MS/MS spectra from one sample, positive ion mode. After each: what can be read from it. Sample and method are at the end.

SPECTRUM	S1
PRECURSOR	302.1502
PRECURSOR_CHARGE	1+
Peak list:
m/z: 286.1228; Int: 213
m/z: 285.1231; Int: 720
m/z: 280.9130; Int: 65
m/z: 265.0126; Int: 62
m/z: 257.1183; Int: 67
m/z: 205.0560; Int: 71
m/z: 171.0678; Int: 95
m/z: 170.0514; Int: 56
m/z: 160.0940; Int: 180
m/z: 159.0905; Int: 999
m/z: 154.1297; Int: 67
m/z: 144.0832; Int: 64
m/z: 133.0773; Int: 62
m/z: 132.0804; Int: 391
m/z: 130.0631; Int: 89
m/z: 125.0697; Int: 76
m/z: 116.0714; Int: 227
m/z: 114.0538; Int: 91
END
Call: C16H20N3O3+; most likely C16H19N3O3 as [M+H]+. No structure assigned. Likely class: Carboxylic acids and derivatives. Confidence 0.99. RT 2.6 min.
Peaks: 114.0538: C5H8NO2+; 125.0697: C6H9N2O+; 132.0804: C9H10N+; 159.0905: C10H11N2+; 285.1231: C16H17N2O3+ (loss of NH3)
Ranked candidates for C16H19N3O3 [M+H]+: trp-pro, NC(Cc1c[nH]c2ccccc12)C(=O)N1CCCC1C(=O)O: 44%; NC(Cc1cc2ccccc2[nH]1)C(=O)N1CCCC1C(=O)O: 6%; other: 50%

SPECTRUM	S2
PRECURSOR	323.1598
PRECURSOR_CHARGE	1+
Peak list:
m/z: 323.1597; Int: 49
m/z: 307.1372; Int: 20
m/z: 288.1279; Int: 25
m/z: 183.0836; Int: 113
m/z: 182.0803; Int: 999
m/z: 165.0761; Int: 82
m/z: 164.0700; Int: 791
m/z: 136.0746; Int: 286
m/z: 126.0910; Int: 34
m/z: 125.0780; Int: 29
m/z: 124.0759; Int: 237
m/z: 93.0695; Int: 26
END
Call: Ion formula probably C16H23N2O5+. Confidence 0.51. RT 2.8 min.
Peaks: 124.0759: C7H10NO+; 136.0746: C8H10NO+; 164.0700: C9H10NO2+; 182.0803: C9H12NO3+; 323.1597: C16H23N2O5+ (precursor)

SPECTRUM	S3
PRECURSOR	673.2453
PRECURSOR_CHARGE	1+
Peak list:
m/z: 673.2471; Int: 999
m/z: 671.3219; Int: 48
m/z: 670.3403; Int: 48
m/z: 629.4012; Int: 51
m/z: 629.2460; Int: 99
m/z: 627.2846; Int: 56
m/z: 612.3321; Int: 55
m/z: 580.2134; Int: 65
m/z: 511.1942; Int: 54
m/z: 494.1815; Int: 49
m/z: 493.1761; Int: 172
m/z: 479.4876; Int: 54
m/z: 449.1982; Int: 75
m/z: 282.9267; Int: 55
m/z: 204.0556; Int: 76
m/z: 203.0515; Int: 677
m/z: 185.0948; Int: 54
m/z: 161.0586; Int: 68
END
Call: Ion formula C32H42NaO14+; adduct and structure open. Confidence 0.92. RT 2.8 min.
Peaks: 161.0586: C10H9O2+; 185.0948: C13H13O+; 203.0515: C6H12NaO6+; 449.1982: C18H34NaO11+; 673.2471: C32H42NaO14+ (precursor)
Ranked candidates for C32H42O14 [M+Na]+: CC1(C)OC2CC(=O)OCC23C1CC(=O)C1(C)C3CCC(C)(C(OC2OC(CO)C(O)C(O)C2O)c2ccoc2)C12OC2C(=O)O: 19%; other: 81%

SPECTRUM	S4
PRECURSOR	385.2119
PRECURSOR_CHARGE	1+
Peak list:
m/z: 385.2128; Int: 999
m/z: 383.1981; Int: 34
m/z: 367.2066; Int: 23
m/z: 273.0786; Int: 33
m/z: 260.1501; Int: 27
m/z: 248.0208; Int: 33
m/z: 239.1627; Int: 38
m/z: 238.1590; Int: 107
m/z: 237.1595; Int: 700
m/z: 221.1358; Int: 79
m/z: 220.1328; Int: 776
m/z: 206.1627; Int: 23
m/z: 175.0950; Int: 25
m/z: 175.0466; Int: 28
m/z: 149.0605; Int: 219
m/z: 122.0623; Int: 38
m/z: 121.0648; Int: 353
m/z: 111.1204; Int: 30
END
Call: Ion formula C22H29N2O4+; adduct and structure open. Confidence 0.99. RT 3.3 min.
Peaks: 121.0648: C8H9O+; 220.1328: C13H18NO2+; 237.1595: C13H21N2O2+; 238.1590: C17H20N+; 385.2128: C22H29N2O4+ (precursor)

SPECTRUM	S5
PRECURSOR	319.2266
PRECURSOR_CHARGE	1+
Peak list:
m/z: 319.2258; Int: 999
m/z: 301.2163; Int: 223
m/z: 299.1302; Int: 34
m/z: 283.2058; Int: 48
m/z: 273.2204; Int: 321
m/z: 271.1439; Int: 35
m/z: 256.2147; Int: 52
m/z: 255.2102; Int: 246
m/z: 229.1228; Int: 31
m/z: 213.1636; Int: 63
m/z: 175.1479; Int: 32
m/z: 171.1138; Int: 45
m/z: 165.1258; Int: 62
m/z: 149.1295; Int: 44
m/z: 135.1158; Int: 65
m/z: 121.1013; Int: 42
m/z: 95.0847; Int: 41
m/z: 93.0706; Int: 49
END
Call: Ion formula C20H31O3+; adduct and structure open. Confidence 1.00. RT 4.0 min.
Peaks: 93.0706: C7H9+; 95.0847: C7H11+; 121.1013: C9H13+; 135.1158: C10H15+; 175.1479: C13H19+; 213.1636: C16H21+; 255.2102: C19H27+ (loss of CH2O2 + H2O); 273.2204: C19H29O+ (loss of CH2O2); 283.2058: C20H27O+ (loss of 2 H2O); 301.2163: C20H29O2+ (loss of H2O); 319.2258: C20H31O3+ (precursor)

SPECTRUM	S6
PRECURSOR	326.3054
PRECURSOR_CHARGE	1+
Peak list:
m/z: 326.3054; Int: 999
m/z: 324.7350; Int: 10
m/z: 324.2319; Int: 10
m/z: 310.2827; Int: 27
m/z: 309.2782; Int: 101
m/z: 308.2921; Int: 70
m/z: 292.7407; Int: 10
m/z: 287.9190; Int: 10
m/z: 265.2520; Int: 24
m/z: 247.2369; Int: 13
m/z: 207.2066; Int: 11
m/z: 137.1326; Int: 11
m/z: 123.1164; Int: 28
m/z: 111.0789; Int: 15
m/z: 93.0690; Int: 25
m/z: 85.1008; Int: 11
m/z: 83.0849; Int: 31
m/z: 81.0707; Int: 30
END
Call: Ion formula C20H40NO2+; adduct and structure open. Confidence 1.00. RT 6.9 min.
Peaks: 83.0849: C6H11+; 85.1008: C6H13+; 93.0690: C7H9+; 123.1164: C9H15+; 137.1326: C10H17+; 265.2520: C18H33O+ (loss of C2H7NO); 309.2782: C20H37O2+ (loss of NH3); 326.3054: C20H40NO2+ (precursor)

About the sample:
Species: Homo sapiens
MS platform: maXis impact HD
Sample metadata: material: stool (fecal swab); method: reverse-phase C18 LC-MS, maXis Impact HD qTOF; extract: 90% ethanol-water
Dataset: American Gut Phase 1 - Metabolomics
MassIVE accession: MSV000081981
